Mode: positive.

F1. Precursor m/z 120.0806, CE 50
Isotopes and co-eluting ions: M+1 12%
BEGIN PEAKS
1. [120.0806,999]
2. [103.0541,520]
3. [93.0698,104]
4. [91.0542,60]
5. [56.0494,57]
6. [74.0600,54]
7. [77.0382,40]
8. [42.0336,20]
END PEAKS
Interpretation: The ion is C8H10N+. Possibly formed in the source. Confidence 1.00. Retention time: 8.7 min.
Peak assignments: 56.0494 C3H6N+ (C5H4 lost); 77.0382 C6H5+ (C2H5N lost); 91.0542 C7H7+ (CH3N lost); 93.0698 C7H9+ (HCN lost); 103.0541 C8H7+ (NH3 lost); 120.0806 C8H10N+ precursor

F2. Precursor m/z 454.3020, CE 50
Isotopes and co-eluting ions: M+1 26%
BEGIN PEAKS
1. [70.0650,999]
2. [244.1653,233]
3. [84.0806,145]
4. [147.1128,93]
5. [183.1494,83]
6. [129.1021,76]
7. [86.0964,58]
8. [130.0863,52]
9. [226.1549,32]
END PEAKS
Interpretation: The ion is C22H40N5O5+. Likely class: Polypeptides. Confidence 1.00. Retention time: 8.7 min.
Peak assignments: 70.0650 C4H8N+; 84.0806 C5H10N+; 86.0964 C5H12N+; 129.1021 C6H13N2O+; 130.0863 C6H12NO2+; 147.1128 C6H15N2O2+; 183.1494 C10H19N2O+; 244.1653 C11H22N3O3+

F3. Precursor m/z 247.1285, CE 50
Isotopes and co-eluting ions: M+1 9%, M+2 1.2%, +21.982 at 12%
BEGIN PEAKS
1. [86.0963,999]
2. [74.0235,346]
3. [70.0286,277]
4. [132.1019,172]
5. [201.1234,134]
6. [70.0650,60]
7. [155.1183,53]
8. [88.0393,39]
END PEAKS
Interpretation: The ion is C10H19N2O5+. Confidence 1.00. Retention time: 8.7 min.
Peak assignments: 70.0286 C3H4NO+; 70.0650 C4H8N+; 74.0235 C2H4NO2+; 86.0963 C5H12N+; 132.1019 C6H14NO2+; 155.1183 C8H15N2O+ (C2H4O4 lost); 201.1234 C9H17N2O3+ (CH2O2 lost)

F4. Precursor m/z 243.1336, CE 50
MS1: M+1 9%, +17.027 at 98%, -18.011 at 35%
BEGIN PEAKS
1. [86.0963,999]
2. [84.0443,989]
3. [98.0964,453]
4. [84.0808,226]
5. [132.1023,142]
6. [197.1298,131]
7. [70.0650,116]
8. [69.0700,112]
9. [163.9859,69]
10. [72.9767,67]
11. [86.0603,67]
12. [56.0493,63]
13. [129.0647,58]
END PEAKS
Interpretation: The ion is C11H19N2O4+. Confidence 1.00. Retention time: 8.7 min.
Peak assignments: 56.0493 C3H6N+; 69.0700 C5H9+; 70.0650 C4H8N+; 84.0443 C4H6NO+; 84.0808 C5H10N+; 86.0603 C4H8NO+; 86.0963 C5H12N+; 98.0964 C6H12N+; 132.1023 C6H14NO2+

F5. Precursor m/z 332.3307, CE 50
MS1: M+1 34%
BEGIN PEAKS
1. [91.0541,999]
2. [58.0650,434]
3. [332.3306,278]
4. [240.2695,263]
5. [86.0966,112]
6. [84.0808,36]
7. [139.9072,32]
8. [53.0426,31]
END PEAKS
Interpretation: The ion is C23H42N+. Likely class: Benzene and substituted derivatives. Confidence 1.00. Retention time: 8.7 min.
Peak assignments: 58.0650 C3H8N+; 86.0966 C5H12N+; 91.0541 C7H7+; 332.3306 C23H42N+ precursor

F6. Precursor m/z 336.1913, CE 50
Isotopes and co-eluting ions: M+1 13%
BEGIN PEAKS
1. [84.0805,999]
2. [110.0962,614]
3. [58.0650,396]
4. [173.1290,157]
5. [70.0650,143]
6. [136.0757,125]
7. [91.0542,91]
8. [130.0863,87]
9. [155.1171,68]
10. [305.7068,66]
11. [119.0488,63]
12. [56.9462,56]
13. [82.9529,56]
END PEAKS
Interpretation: Ion C17H26N3O4+, likely [M+H]+ of C17H25N3O4; structure open. Likely class: Carboxylic acids and derivatives. Confidence 0.97. Retention time: 8.7 min.
Peak assignments: 58.0650 C3H8N+; 70.0650 C4H8N+; 84.0805 C5H10N+; 91.0542 C7H7+; 110.0962 C7H12N+; 119.0488 C8H7O+; 130.0863 C6H12NO2+; 136.0757 C8H10NO+; 155.1171 C8H15N2O+; 173.1290 C8H17N2O2+
Possible structures for C17H25N3O4 [M+H]+ (probability): NCCCN1CCCC1C(=O)NC(Cc1ccc(O)cc1)C(=O)O (in silico), p=12%; other, p=88%

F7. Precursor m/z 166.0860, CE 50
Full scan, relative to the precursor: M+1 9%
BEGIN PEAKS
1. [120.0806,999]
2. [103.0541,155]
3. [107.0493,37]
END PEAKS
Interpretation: C9H11NO2, seen as [M+H]+. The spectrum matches Phenylalanine, NC(Cc1ccccc1)C(=O)O (MSI level 2). Class: Carboxylic acids and derivatives. Retention time: 8.7 min.
Peak assignments: 103.0541 C8H7+ (CH5NO2 lost); 107.0493 C7H7O+ (C2H5NO lost); 120.0806 C8H10N+ (CH2O2 lost)

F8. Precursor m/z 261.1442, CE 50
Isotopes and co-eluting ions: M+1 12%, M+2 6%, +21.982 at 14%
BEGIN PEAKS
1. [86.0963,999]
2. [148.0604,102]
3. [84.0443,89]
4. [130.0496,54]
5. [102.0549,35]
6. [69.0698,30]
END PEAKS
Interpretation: C11H20N2O5, seen as [M+H]+. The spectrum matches Leu-Glu, C(CC(=O)O)C(NC(=O)C(N)CC(C)C)C(=O)O (MSI level 2). Alternative with the same formula: Isoleucylglutamate (CCC(C)C(N)C(=O)NC(CCC(=O)O)C(=O)O). Retention time: 8.7 min.
Peak assignments: 69.0698 C5H9+; 84.0443 C4H6NO+; 86.0963 C5H12N+; 102.0549 C4H8NO2+; 130.0496 C5H8NO3+; 148.0604 C5H10NO4+

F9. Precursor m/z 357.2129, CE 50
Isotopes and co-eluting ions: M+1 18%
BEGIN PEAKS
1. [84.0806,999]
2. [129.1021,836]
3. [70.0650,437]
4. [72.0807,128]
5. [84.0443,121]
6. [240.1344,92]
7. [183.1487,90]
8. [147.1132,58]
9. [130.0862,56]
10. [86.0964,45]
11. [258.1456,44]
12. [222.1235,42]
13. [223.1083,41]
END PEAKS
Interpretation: The ion is C16H29N4O5+. Confidence 0.99. Retention time: 8.7 min.
Peak assignments: 70.0650 C4H8N+; 72.0807 C4H10N+; 84.0443 C4H6NO+; 84.0806 C5H10N+; 86.0964 C5H12N+; 129.1021 C6H13N2O+; 130.0862 C6H12NO2+; 147.1132 C6H15N2O2+; 183.1487 C10H19N2O+; 222.1235 C11H16N3O2+; 223.1083 C11H15N2O3+; 240.1344 C11H18N3O3+

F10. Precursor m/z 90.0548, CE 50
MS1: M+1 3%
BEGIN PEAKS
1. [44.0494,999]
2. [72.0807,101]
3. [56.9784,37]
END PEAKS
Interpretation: The ion is C3H8NO2+. Possibly formed in the source. Confidence 1.00. Retention time: 8.7 min.
Peak assignments: 44.0494 C2H6N+ (CH2O2 lost)

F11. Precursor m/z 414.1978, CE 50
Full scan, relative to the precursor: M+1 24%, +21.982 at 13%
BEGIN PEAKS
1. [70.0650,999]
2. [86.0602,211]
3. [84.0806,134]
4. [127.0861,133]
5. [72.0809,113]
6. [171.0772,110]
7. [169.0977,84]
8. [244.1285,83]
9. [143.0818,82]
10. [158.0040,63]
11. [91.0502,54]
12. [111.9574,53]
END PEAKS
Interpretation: Ion C17H28N5O7+, likely [M+H]+ of C17H27N5O7; structure open. Likely class: Polypeptides. Confidence 0.96. Retention time: 8.7 min.
Peak assignments: 70.0650 C4H8N+; 72.0809 C4H10N+; 84.0806 C5H10N+; 86.0602 C4H8NO+; 91.0502 C2H7N2O2+; 127.0861 C6H11N2O+; 143.0818 C6H11N2O2+; 169.0977 C8H13N2O2+; 171.0772 C7H11N2O3+; 244.1285 C10H18N3O4+

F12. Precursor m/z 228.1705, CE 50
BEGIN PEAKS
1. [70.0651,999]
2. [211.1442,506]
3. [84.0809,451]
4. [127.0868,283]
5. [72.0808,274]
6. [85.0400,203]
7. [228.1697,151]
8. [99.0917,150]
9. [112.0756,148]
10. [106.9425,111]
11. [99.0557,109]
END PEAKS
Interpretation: The ion is C11H22N3O2+. Confidence 0.99. Retention time: 8.7 min.
Peak assignments: 70.0651 C4H8N+; 72.0808 C4H10N+; 84.0809 C5H10N+; 85.0400 C3H5N2O+; 99.0557 C4H7N2O+; 99.0917 C5H11N2+; 112.0756 C6H10NO+; 127.0868 C6H11N2O+; 211.1442 C11H19N2O2+ (NH3 lost); 228.1697 C11H22N3O2+ precursor
Possible structures for C11H21N3O2 [M+H]+ (probability): CC(C)CC1NC(=O)C(CCCN)NC1=O (in silico), p=7%; 3-(4-aminobutyl)-6-propan-2-ylpiperazine-2,5-dione, CC(C)C1NC(=O)C(CCCCN)NC1=O (in silico), p=4%; other, p=89%

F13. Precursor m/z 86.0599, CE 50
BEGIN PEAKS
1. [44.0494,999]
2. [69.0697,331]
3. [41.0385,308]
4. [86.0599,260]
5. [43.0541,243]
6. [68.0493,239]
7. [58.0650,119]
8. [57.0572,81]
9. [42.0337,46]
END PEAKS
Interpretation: Ion C4H8NO+, likely [M+H]+ of C4H7NO; structure open. Confidence 0.91. Retention time: 8.8 min.
Peak assignments: 41.0385 C3H5+ (CH3NO lost); 42.0337 C2H4N+ (C2H4O lost); 43.0541 C3H7+ (HNCO lost); 44.0494 C2H6N+ (C2H2O lost); 58.0650 C3H8N+ (CO lost); 68.0493 C4H6N+ (H2O lost); 86.0599 C4H8NO+ precursor
Possible structures for C4H7NO [M+H]+ (probability): pyrrolidin-3-one, O=C1CCNC1, p=10%; 2-methylazetidin-3-one, CC1NCC1=O, p=3%; other, p=87%

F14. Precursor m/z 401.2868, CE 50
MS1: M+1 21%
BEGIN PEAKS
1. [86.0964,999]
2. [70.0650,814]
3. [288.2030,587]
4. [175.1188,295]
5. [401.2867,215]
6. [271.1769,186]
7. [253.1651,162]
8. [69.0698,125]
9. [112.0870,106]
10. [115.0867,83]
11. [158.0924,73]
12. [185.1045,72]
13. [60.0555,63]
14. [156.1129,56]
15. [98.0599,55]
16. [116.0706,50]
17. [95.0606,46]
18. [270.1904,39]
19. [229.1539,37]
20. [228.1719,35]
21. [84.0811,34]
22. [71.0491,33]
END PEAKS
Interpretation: isoleucylleucylarginine, CCC(C)C(N)C(=O)NC(CC(C)C)C(=O)NC(CCCN=C(N)N)C(=O)O or a close isomer (C18H36N6O4, [M+H]+). Likely class: Polypeptides. Confidence 0.94. Retention time: 8.8 min.
Peak assignments: 69.0698 C5H9+; 70.0650 C4H8N+; 86.0964 C5H12N+; 95.0606 C5H7N2+; 98.0599 C5H8NO+; 112.0870 C5H10N3+; 115.0867 C5H11N2O+; 116.0706 C5H10NO2+; 156.1129 C7H14N3O+; 158.0924 C6H12N3O2+; 175.1188 C6H15N4O2+; 253.1651 C12H21N4O2+; 271.1769 C12H23N4O3+; 288.2030 C12H26N5O3+; 401.2867 C18H37N6O4+ precursor

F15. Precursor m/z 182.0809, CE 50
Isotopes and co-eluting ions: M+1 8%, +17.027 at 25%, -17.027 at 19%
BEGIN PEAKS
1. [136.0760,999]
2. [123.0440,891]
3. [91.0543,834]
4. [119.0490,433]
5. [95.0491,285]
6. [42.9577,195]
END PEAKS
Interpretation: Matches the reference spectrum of Tyrosine. Formula C9H11NO3, ion [M+H]+, structure NC(Cc1ccc(O)cc1)C(=O)O. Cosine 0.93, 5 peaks. Retention time: 8.8 min.
Peak assignments: 91.0543 C7H7+ benzyl/tropylium; 95.0491 C6H7O+ (C3H5NO2 lost); 119.0490 C8H7O+ (CH5NO2 lost); 123.0440 C7H7O2+ (C2H5NO lost); 136.0760 C8H10NO+ tyrosine immonium

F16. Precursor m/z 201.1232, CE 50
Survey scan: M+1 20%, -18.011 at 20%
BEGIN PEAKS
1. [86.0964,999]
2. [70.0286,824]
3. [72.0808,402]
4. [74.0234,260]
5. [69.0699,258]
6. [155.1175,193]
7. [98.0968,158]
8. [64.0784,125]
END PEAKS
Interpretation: The ion is C9H17N2O3+. Likely class: Carboxylic acids and derivatives. Possibly formed in the source. Confidence 1.00. Retention time: 8.8 min.
Peak assignments: 69.0699 C5H9+; 70.0286 C3H4NO+; 72.0808 C4H10N+; 74.0234 C2H4NO2+; 86.0964 C5H12N+; 98.0968 C6H12N+; 155.1175 C8H15N2O+ (CH2O2 lost)

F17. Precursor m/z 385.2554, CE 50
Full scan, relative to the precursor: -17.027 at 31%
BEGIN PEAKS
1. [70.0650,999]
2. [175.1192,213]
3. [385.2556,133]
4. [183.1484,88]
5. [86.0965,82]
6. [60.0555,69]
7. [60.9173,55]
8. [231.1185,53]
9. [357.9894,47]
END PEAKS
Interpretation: Ion C17H33N6O4+, likely [M+H]+ of C17H32N6O4; structure open. Likely class: Polypeptides. Confidence 0.97. Retention time: 8.8 min.
Peak assignments: 70.0650 C4H8N+; 86.0965 C5H12N+; 175.1192 C6H15N4O2+; 183.1484 C10H19N2O+; 385.2556 C17H33N6O4+ precursor
Possible structures for C17H32N6O4 [M+H]+ (probability): prolylisoleucylarginine, CCC(C)C(NC(=O)C1CCCN1)C(=O)NC(CCCN=C(N)N)C(=O)O, p=34%; Pro-Leu-Arg, CC(C)CC(NC(=O)C1CCCN1)C(=O)NC(CCCN=C(N)N)C(=O)O, p=5%; other, p=61%

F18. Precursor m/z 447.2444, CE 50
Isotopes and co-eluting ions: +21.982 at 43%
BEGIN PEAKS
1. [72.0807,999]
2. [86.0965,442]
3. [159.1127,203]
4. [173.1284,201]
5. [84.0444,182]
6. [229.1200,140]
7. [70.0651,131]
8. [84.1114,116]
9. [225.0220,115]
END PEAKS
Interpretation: Ion C19H35N4O8+, likely [M+H]+ of C19H34N4O8; structure open. Likely class: Polypeptides. Confidence 0.98. Retention time: 8.8 min.
Peak assignments: 70.0651 C4H8N+; 72.0807 C4H10N+; 84.0444 C4H6NO+; 86.0965 C5H12N+; 159.1127 C7H15N2O2+; 173.1284 C8H17N2O2+; 229.1200 C13H15N3O+•
Possible structures for C19H34N4O8 [M+H]+ (probability): CC(C)CC(N)C(=O)NC(CO)C(=O)NC(C(=O)NC(CCC(=O)O)C(=O)O)C(C)C (in silico), p=10%; other, p=90%

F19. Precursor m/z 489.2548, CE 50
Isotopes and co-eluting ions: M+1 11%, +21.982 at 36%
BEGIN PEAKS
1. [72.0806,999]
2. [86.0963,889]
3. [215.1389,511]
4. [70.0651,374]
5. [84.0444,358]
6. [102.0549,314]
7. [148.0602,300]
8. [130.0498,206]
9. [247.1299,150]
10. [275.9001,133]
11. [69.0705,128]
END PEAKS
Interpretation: Ion C21H37N4O9+, likely [M+H]+ of C21H36N4O9; structure open. Likely class: Polypeptides. Confidence 0.97. Retention time: 8.8 min.
Peak assignments: 69.0705 C5H9+; 70.0651 C4H8N+; 72.0806 C4H10N+; 84.0444 C4H6NO+; 86.0963 C5H12N+; 102.0549 C4H8NO2+; 130.0498 C5H8NO3+; 148.0602 C5H10NO4+; 215.1389 C10H19N2O3+

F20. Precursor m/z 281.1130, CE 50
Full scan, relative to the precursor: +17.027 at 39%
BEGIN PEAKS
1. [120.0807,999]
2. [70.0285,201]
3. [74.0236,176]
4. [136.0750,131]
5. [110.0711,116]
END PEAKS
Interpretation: Ion C13H17N2O5+, likely [M+H]+ of C13H16N2O5; structure open. Confidence 0.98. Retention time: 8.8 min.
Peak assignments: 70.0285 C3H4NO+; 74.0236 C2H4NO2+; 120.0807 C8H10N+; 136.0750 C8H10NO+
Possible structures for C13H16N2O5 [M+H]+ (probability): H-phe-asp-oh, NC(Cc1ccccc1)C(=O)NC(CC(=O)O)C(=O)O, p=13%; beta-aspartyl-phenylalanine, NC(CC(=O)NC(Cc1ccccc1)C(=O)O)C(=O)O, p=12%; Asp-Phe, NC(CC(=O)O)C(=O)NC(Cc1ccccc1)C(=O)O, p=10%; other, p=65%

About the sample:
Organism: Escherichia coli
Instrument: Thermo Orbitrap Exploris 240
Material: culture supernatant
Strain: clinical isolate
Time: 4 h
Dose: 4x MIC
Title: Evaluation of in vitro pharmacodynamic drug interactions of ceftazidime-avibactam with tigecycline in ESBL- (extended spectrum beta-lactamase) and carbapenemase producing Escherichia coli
